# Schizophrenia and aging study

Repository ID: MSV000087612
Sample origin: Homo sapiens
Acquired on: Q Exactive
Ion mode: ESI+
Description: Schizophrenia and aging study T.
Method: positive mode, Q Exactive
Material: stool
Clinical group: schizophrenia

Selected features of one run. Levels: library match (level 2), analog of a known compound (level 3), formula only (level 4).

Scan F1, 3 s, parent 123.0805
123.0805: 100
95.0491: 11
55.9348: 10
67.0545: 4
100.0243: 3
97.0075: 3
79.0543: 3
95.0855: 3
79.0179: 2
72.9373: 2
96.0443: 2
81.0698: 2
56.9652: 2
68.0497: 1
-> Ion C8H11O+, likely [M+H]+ of C8H10O; structure open. Estimated probability 0.95.
Candidates for C8H10O [M+H]+, with the chance of each: 0.12 4-Ethylphenol, CCc1ccc(O)cc1; 0.07 2-Ethylphenol, CCc1ccccc1O; 0.06 3-Ethylphenol, CCc1cccc(O)c1; 0.03 2-Phenylethanol, OCCc1ccccc1; 0.03 1-Phenylethanol, CC(O)c1ccccc1; 0.69 none of these
Peak assignments: m/z 123.0805 C8H11O+ (precursor); m/z 95.0855 C7H11+; m/z 95.0491 C6H7O+; m/z 81.0698 C6H9+; m/z 79.0543 C6H7+; m/z 79.0179 C5H3O+; m/z 67.0545 C5H7+

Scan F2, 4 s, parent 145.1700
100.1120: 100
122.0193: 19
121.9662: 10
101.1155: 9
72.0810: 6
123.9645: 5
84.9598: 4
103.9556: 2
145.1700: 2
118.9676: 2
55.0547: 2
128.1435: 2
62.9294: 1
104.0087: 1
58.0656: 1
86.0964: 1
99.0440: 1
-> Ion C8H21N2+, likely [M+H]+ of C8H20N2; structure open. Likely class: Organonitrogen compounds. Estimated probability 0.92.
Candidates for C8H20N2 [M+H]+, with the chance of each: 0.17 N,N'-diethylbutane-1,4-diamine, CCNCCCCNCC; 0.83 none of these
Peak assignments: m/z 145.1700 C8H21N2+ (precursor); m/z 100.1120 C6H14N+; m/z 72.0810 C4H10N+

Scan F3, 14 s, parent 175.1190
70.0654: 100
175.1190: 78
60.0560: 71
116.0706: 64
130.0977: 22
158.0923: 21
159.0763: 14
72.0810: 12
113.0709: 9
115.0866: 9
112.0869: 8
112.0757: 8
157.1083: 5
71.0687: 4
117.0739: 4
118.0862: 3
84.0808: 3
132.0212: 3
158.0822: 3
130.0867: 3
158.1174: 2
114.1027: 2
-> Arginine, C6H14N4O2, [M+H]+, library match (level 2). SMILES N=C(N)NCCCC(N)C(=O)O.
Peak assignments: m/z 175.1190 C6H15N4O2+ (precursor); m/z 158.0923 C6H12N3O2+; m/z 157.1083 C6H13N4O+; m/z 130.0977 C5H12N3O+; m/z 116.0706 C5H10NO2+ (piece *CCCC(N)C(=O)O); m/z 115.0866 C5H11N2O+; m/z 114.1027 C5H12N3+; m/z 113.0709 C5H9N2O+; m/z 112.0869 C5H10N3+; m/z 72.0810 C4H10N+; m/z 70.0654 C4H8N+

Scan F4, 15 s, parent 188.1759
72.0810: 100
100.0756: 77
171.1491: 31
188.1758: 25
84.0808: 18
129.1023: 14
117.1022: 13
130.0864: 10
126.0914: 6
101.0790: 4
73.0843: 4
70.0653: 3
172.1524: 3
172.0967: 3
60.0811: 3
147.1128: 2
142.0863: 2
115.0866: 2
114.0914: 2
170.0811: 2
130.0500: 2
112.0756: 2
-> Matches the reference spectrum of N1-Acetylspermidine. Formula C9H21N3O, ion [M+H]+, structure C(CCNCCCCN)NC(C)=O.
Peak assignments: m/z 188.1758 C9H22N3O+ (precursor); m/z 171.1491 C9H19N2O+; m/z 129.1023 C6H13N2O+ (piece *CNCCCNC(C)=O); m/z 117.1022 C5H13N2O+ (piece *NCCCNC(C)=O); m/z 114.0914 C6H12NO+; m/z 100.0756 C5H10NO+ (piece *CCCNC(C)=O); m/z 84.0808 C5H10N+; m/z 72.0810 C4H10N+ (piece *CCCCN); m/z 70.0653 C4H8N+; m/z 60.0811 C3H10N+

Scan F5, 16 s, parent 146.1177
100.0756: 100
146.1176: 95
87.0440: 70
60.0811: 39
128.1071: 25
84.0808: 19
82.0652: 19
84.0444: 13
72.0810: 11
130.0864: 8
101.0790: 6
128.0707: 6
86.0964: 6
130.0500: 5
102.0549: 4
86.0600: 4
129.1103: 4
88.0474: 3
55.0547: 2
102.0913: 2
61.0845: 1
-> The ion is C7H16NO2+. Estimated probability 1.00.
Candidates for C7H16NO2 [M]+, with the chance of each: 0.40 Acetylcholine, CC(=O)OCC[N+](C)(C)C; 0.13 Deoxycarnitine, C[N+](C)(C)CCCC(=O)O; 0.47 none of these
Peak assignments: m/z 146.1176 C7H16NO2+ (precursor); m/z 130.0864 C6H12NO2+; m/z 128.1071 C7H14NO+; m/z 102.0549 C4H8NO2+; m/z 100.0756 C5H10NO+; m/z 87.0440 C4H7O2+; m/z 86.0964 C5H12N+; m/z 84.0808 C5H10N+; m/z 84.0444 C4H6NO+; m/z 82.0652 C5H8N+; m/z 72.0810 C4H10N+; m/z 60.0811 C3H10N+

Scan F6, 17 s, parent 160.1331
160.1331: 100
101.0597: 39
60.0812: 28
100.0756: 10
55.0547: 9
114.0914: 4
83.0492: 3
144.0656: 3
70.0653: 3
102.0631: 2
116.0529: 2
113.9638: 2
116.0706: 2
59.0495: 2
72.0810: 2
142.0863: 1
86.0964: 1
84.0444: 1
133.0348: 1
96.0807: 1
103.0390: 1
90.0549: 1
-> The ion is C8H18NO2+. Estimated probability 1.00.
Peak assignments: m/z 160.1331 C8H18NO2+ (precursor); m/z 116.0706 C5H10NO2+; m/z 114.0914 C6H12NO+; m/z 101.0597 C5H9O2+; m/z 100.0756 C5H10NO+; m/z 83.0492 C5H7O+; m/z 70.0653 C4H8N+; m/z 60.0812 C3H10N+; m/z 59.0495 C3H7O+; m/z 55.0547 C4H7+

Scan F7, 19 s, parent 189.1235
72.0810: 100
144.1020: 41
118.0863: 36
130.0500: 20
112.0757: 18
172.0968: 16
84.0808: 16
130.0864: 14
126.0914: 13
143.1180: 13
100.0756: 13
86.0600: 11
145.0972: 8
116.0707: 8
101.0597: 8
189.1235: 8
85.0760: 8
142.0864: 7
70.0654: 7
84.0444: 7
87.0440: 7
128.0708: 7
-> Ion C8H17N2O3+, likely [M+H]+ of C8H16N2O3; structure open. Estimated probability 0.94.
Candidates for C8H16N2O3 [M+H]+, with the chance of each: 0.14 Ala-Val, CC(N)C(=O)NC(C(=O)O)C(C)C; 0.04 2-(3-aminopropanoylamino)-3-methylbutanoic acid, CC(C)C(NC(=O)CCN)C(=O)O; 0.82 none of these
Peak assignments: m/z 189.1235 C8H17N2O3+ (precursor); m/z 172.0968 C8H14NO3+; m/z 145.0972 C6H13N2O2+; m/z 144.1020 C7H14NO2+; m/z 143.1180 C7H15N2O+; m/z 142.0864 C7H12NO2+; m/z 130.0864 C6H12NO2+; m/z 130.0500 C5H8NO3+; m/z 128.0708 C6H10NO2+; m/z 126.0914 C7H12NO+; m/z 118.0863 C5H12NO2+; m/z 116.0707 C5H10NO2+; m/z 112.0757 C6H10NO+; m/z 101.0597 C5H9O2+; m/z 100.0756 C5H10NO+; m/z 87.0440 C4H7O2+; m/z 86.0600 C4H8NO+; m/z 85.0760 C4H9N2+; m/z 84.0808 C5H10N+; m/z 84.0444 C4H6NO+; m/z 72.0810 C4H10N+; m/z 70.0654 C4H8N+

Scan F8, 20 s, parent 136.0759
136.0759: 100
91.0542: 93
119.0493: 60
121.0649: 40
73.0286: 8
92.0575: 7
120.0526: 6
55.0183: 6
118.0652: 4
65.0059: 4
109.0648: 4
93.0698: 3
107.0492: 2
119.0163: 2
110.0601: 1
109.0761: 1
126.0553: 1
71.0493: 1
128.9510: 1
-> The ion is C8H10NO+. May be an in-source fragment. Estimated probability 1.00.
Peak assignments: m/z 136.0759 C8H10NO+ (precursor); m/z 119.0493 C8H7O+; m/z 118.0652 C8H8N+; m/z 91.0542 C7H7+; m/z 55.0183 C3H3O+

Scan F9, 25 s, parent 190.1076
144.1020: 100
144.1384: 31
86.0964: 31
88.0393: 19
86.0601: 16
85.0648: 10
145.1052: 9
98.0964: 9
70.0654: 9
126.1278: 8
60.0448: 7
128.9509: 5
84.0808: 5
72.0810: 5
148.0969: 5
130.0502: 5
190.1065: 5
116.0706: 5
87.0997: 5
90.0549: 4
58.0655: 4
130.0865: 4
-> The ion is C8H16NO4+. Estimated probability 1.00.
Peak assignments: m/z 190.1065 C8H16NO4+ (precursor); m/z 148.0969 C6H14NO3+; m/z 144.1020 C7H14NO2+; m/z 130.0502 C5H8NO3+; m/z 116.0706 C5H10NO2+; m/z 98.0964 C6H12N+; m/z 88.0393 C3H6NO2+; m/z 86.0964 C5H12N+; m/z 86.0601 C4H8NO+; m/z 85.0648 C5H9O+; m/z 84.0808 C5H10N+; m/z 72.0810 C4H10N+; m/z 70.0654 C4H8N+; m/z 60.0448 C2H6NO+

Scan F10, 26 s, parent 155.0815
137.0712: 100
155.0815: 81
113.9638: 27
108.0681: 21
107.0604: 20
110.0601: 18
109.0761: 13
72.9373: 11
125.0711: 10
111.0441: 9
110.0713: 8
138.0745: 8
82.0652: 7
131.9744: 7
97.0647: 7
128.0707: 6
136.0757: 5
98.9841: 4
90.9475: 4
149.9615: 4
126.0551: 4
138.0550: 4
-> The ion is C7H11N2O2+. Estimated probability 1.00.
Peak assignments: m/z 155.0815 C7H11N2O2+ (precursor); m/z 137.0712 C7H9N2O+; m/z 128.0707 C6H10NO2+; m/z 125.0711 C6H9N2O+; m/z 111.0441 C6H7O2+; m/z 110.0601 C6H8NO+; m/z 109.0761 C6H9N2+; m/z 108.0681 C6H8N2+•; m/z 107.0604 C6H7N2+; m/z 97.0647 C6H9O+; m/z 82.0652 C5H8N+

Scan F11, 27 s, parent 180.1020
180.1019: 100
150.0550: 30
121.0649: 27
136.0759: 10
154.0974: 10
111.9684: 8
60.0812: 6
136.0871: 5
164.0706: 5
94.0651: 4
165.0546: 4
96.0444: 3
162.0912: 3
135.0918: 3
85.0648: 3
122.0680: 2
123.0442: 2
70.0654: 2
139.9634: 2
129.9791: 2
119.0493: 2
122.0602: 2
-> The ion is C10H14NO2+. Estimated probability 0.98.
Peak assignments: m/z 180.1019 C10H14NO2+ (precursor); m/z 164.0706 C9H10NO2+; m/z 162.0912 C10H12NO+; m/z 150.0550 C8H8NO2+; m/z 136.0759 C8H10NO+; m/z 123.0442 C7H7O2+; m/z 122.0602 C7H8NO+; m/z 121.0649 C8H9O+; m/z 119.0493 C8H7O+; m/z 96.0444 C5H6NO+; m/z 94.0651 C6H8N+; m/z 85.0648 C5H9O+; m/z 70.0654 C4H8N+; m/z 60.0812 C3H10N+

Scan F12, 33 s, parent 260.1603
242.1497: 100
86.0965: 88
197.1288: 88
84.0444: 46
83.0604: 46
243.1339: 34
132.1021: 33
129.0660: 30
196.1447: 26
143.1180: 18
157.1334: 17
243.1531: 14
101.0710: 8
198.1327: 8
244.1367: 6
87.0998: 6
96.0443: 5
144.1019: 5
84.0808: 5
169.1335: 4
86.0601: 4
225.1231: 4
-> Ion C11H22N3O4+, likely [M+H]+ of C11H21N3O4; structure open. Likely class: Carboxylic acids and derivatives. Estimated probability 0.99.
Candidates for C11H21N3O4 [M+H]+, with the chance of each: 0.10 Gln-Ile, CCC(C)C(NC(=O)C(N)CCC(N)=O)C(=O)O; 0.06 Gln-Leu, CC(C)CC(NC(=O)C(N)CCC(N)=O)C(=O)O; 0.84 none of these
Peak assignments: m/z 243.1339 C11H19N2O4+; m/z 242.1497 C11H20N3O3+; m/z 197.1288 C10H17N2O2+; m/z 196.1447 C10H18N3O+; m/z 169.1335 C9H17N2O+; m/z 157.1334 C8H17N2O+; m/z 144.1019 C7H14NO2+; m/z 143.1180 C7H15N2O+; m/z 132.1021 C6H14NO2+; m/z 129.0660 C5H9N2O2+; m/z 101.0710 C4H9N2O+; m/z 96.0443 C5H6NO+; m/z 86.0965 C5H12N+; m/z 86.0601 C4H8NO+; m/z 84.0808 C5H10N+; m/z 84.0444 C4H6NO+; m/z 83.0604 C4H7N2+

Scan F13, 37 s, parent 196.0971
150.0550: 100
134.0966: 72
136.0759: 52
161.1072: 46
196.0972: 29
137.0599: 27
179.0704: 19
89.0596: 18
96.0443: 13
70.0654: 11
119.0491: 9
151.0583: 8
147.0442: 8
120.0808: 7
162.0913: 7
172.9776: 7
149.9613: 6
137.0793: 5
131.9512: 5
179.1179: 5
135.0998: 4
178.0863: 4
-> Ion C10H14NO3+, likely [M+H]+ of C10H13NO3; structure open. Estimated probability 0.75.
Peak assignments: m/z 196.0972 C10H14NO3+ (precursor); m/z 179.0704 C10H11O3+; m/z 150.0550 C8H8NO2+; m/z 147.0442 C9H7O2+; m/z 137.0599 C8H9O2+; m/z 136.0759 C8H10NO+; m/z 134.0966 C9H12N+; m/z 120.0808 C8H10N+; m/z 119.0491 C8H7O+; m/z 96.0443 C5H6NO+; m/z 89.0596 C4H9O2+; m/z 70.0654 C4H8N+

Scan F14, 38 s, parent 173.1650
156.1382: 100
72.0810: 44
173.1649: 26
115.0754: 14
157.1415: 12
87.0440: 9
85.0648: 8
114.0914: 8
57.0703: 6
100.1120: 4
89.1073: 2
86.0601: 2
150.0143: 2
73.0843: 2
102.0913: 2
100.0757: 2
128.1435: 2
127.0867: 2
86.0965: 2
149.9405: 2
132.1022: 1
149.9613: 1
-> Ion C9H21N2O+, likely [M+H]+ of C9H20N2O; structure open. Likely class: Carboximidic acids and derivatives. Estimated probability 0.98.
Peak assignments: m/z 173.1649 C9H21N2O+ (precursor); m/z 156.1382 C9H18NO+; m/z 114.0914 C6H12NO+; m/z 100.1120 C6H14N+; m/z 85.0648 C5H9O+; m/z 72.0810 C4H10N+; m/z 57.0703 C4H9+

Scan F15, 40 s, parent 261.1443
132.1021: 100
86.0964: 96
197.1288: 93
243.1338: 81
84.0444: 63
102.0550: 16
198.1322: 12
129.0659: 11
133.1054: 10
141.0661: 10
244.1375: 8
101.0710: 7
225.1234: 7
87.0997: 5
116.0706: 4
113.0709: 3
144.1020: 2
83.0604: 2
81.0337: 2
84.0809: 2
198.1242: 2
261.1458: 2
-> Ion C11H21N2O5+, likely [M+H]+ of C11H20N2O5; structure open. Likely class: Carboxylic acids and derivatives. Estimated probability 0.98.
Candidates for C11H20N2O5 [M+H]+, with the chance of each: 0.43 glutamylisoleucine, CCC(C)C(NC(=O)C(N)CCC(=O)O)C(=O)O; 0.03 Glu-Leu, CC(C)CC(NC(=O)C(N)CCC(=O)O)C(=O)O; 0.03 gamma-Glu-Ile, CCC(C)C(NC(=O)CCC(N)C(=O)O)C(=O)O; 0.51 none of these
Peak assignments: m/z 261.1458 C11H21N2O5+ (precursor); m/z 243.1338 C11H19N2O4+; m/z 225.1234 C11H17N2O3+; m/z 197.1288 C10H17N2O2+; m/z 141.0661 C6H9N2O2+; m/z 132.1021 C6H14NO2+; m/z 129.0659 C5H9N2O2+; m/z 102.0550 C4H8NO2+; m/z 101.0710 C4H9N2O+; m/z 86.0964 C5H12N+; m/z 84.0444 C4H6NO+

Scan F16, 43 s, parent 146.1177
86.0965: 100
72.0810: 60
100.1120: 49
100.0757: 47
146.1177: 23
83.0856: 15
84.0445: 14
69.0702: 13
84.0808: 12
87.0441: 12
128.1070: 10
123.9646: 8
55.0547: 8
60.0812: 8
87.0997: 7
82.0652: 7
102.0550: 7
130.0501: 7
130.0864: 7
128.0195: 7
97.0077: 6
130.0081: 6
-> The ion is C7H16NO2+. Estimated probability 1.00.
Peak assignments: m/z 146.1177 C7H16NO2+ (precursor); m/z 130.0864 C6H12NO2+; m/z 128.1070 C7H14NO+; m/z 102.0550 C4H8NO2+; m/z 100.1120 C6H14N+; m/z 100.0757 C5H10NO+; m/z 87.0441 C4H7O2+; m/z 86.0965 C5H12N+; m/z 84.0808 C5H10N+; m/z 84.0445 C4H6NO+; m/z 83.0856 C6H11+; m/z 82.0652 C5H8N+; m/z 72.0810 C4H10N+; m/z 69.0702 C5H9+; m/z 60.0812 C3H10N+; m/z 55.0547 C4H7+

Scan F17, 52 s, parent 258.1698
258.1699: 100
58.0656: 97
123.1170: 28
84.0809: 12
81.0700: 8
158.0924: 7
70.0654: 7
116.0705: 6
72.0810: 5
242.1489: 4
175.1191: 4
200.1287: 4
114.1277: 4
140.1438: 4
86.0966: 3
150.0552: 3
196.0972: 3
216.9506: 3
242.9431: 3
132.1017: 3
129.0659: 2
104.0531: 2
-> Ion C13H24NO4+, likely [M+H]+ of C13H23NO4; structure open. Estimated probability 0.95.
Candidates for C13H23NO4 [M+H]+, with the chance of each: 0.39 4-oxo-4-(2,2,6,6-tetramethylpiperidin-4-yl)oxybutanoic acid, CC1(C)CC(OC(=O)CCC(=O)O)CC(C)(C)N1; 0.07 COC(=O)CC(=O)OC1CC(C)(C)NC(C)(C)C1; 0.54 none of these
Peak assignments: m/z 258.1699 C13H24NO4+ (precursor); m/z 200.1287 C10H18NO3+; m/z 140.1438 C9H18N+; m/z 123.1170 C9H15+; m/z 116.0705 C5H10NO2+; m/z 114.1277 C7H16N+; m/z 84.0809 C5H10N+; m/z 81.0700 C6H9+; m/z 72.0810 C4H10N+; m/z 70.0654 C4H8N+; m/z 58.0656 C3H8N+

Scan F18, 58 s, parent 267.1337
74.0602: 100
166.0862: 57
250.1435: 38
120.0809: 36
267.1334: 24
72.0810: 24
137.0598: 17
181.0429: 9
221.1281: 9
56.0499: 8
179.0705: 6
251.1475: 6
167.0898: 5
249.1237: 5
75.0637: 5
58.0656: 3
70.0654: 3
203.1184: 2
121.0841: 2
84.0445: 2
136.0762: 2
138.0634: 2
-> Neutral formula C13H18N2O4 ([M+H]+); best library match H-Thr-Phe-OH, SMILES CC(O)C(N)C(=O)NC(Cc1ccccc1)C(=O)O.
Peak assignments: m/z 267.1334 C13H19N2O4+ (precursor); m/z 249.1237 C13H17N2O3+; m/z 221.1281 C12H17N2O2+; m/z 203.1184 C12H15N2O+; m/z 166.0862 C9H12NO2+ (piece *NC(Cc1ccccc1)C(=O)O); m/z 137.0598 C8H9O2+; m/z 136.0762 C8H10NO+; m/z 120.0809 C8H10N+ phenylalanine immonium; m/z 84.0445 C4H6NO+; m/z 74.0602 C3H8NO+; m/z 72.0810 C4H10N+; m/z 70.0654 C4H8N+; m/z 58.0656 C3H8N+; m/z 56.0499 C3H6N+

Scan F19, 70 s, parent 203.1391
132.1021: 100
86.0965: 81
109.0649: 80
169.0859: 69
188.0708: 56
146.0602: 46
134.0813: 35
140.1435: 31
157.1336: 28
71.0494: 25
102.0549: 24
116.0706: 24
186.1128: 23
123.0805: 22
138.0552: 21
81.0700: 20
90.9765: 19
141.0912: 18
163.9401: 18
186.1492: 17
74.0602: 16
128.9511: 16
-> The ion is C9H19N2O3+. Likely class: Carboxylic acids and derivatives. Estimated probability 0.99.
Candidates for C9H18N2O3 [M+H]+, with the chance of each: 0.19 Ala-Leu, CC(C)CC(NC(=O)C(C)N)C(=O)O; 0.08 H-Beta-Ala-Leu-OH, CC(C)CC(NC(=O)CCN)C(=O)O; 0.07 Ala-Ile, CCC(C)C(NC(=O)C(C)N)C(=O)O; 0.66 none of these
Peak assignments: m/z 186.1128 C9H16NO3+; m/z 157.1336 C8H17N2O+; m/z 141.0912 C8H13O2+; m/z 134.0813 C5H12NO3+; m/z 132.1021 C6H14NO2+; m/z 123.0805 C8H11O+; m/z 116.0706 C5H10NO2+; m/z 109.0649 C7H9O+; m/z 102.0549 C4H8NO2+; m/z 86.0965 C5H12N+; m/z 81.0700 C6H9+; m/z 74.0602 C3H8NO+; m/z 71.0494 C4H7O+

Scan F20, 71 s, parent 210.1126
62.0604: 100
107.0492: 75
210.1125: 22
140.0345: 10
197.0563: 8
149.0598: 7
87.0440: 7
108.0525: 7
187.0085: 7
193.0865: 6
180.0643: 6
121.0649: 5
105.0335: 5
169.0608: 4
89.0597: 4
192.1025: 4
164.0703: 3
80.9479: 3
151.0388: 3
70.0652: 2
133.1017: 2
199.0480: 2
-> Ion C11H16NO3+, likely [M+H]+ of C11H15NO3; structure open. Estimated probability 0.97.
Candidates for C11H15NO3 [M+H]+, with the chance of each: 0.28 N-(2-hydroxyethyl)-3-(4-hydroxyphenyl)propanamide, O=C(CCc1ccc(O)cc1)NCCO; 0.11 NCCOC(=O)CCc1ccc(O)cc1 (in silico); 0.61 none of these
Peak assignments: m/z 210.1125 C11H16NO3+ (precursor); m/z 193.0865 C11H13O3+; m/z 192.1025 C11H14NO2+; m/z 149.0598 C9H9O2+; m/z 140.0345 C6H6NO3+; m/z 121.0649 C8H9O+; m/z 107.0492 C7H7O+; m/z 105.0335 C7H5O+; m/z 87.0440 C4H7O2+; m/z 62.0604 C2H8NO+
